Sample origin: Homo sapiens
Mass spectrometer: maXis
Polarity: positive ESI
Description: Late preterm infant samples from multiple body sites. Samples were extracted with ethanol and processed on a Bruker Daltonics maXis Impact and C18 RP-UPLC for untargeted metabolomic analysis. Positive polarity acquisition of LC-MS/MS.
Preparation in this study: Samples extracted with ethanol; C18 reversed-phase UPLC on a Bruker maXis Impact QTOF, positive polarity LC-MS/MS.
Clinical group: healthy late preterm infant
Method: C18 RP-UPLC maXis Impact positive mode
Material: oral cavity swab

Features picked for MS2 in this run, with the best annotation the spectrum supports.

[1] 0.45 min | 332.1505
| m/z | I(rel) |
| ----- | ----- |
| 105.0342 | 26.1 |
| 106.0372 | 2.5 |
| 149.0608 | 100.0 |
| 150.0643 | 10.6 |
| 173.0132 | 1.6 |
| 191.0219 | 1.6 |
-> C18H18O5, seen as [M+NH4]+; assigned to Diethylene glycol dibenzoate, O=C(OCCOCCOC(=O)c1ccccc1)c1ccccc1. Class: Benzene and substituted derivatives. (p = 0.97).
Possible structures for C18H18O5 [M+NH4]+ (probability): 97% Diethylene glycol dibenzoate, O=C(OCCOCCOC(=O)c1ccccc1)c1ccccc1; 3% not listed

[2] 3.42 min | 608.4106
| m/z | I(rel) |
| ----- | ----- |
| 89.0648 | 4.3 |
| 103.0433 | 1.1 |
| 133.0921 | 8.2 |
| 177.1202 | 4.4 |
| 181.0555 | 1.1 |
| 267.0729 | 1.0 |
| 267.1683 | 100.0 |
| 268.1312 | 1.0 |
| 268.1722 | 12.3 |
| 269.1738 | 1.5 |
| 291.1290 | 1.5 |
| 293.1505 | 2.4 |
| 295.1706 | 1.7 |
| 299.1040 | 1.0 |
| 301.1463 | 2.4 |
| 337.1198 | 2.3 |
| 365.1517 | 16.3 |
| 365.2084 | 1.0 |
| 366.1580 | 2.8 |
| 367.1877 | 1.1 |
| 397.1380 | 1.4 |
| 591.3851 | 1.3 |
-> Main product ions: 365.1517 C19H23F2N2OS+, 177.1202 C8H15F2N2+. Best formula C33H55F2N5OS as [M+H]+; not identified further.

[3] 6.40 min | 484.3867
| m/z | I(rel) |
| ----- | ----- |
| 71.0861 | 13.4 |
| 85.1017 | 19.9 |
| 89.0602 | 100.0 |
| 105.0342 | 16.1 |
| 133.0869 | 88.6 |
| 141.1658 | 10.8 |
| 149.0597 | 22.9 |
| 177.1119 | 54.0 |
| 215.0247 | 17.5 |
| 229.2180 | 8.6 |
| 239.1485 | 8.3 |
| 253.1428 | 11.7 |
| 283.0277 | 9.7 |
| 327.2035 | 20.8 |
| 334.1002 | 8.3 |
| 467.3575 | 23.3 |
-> Likely formula C24H50O8 ([M+NH4]+, ion C24H54NO8+). Class: Organooxygen compounds. (p = 0.96).
Possible structures for C24H50O8 [M+NH4]+ (probability): 45% CCCCCCCCCCOCCOCCOCCOCCOCCOCCOCCO; 55% not listed

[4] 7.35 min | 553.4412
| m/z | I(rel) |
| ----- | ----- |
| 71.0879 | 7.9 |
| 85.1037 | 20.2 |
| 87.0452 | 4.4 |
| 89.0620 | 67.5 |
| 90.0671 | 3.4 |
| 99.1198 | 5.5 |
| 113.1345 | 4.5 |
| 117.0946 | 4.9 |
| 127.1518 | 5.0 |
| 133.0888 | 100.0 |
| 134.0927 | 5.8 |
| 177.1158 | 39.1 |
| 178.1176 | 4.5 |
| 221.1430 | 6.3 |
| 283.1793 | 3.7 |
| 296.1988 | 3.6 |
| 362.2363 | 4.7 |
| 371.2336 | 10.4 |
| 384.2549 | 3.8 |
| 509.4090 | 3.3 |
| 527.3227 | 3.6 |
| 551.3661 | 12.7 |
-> The ion is C28H61N2O8+. This ion alone may not settle the call. (p = 0.92)
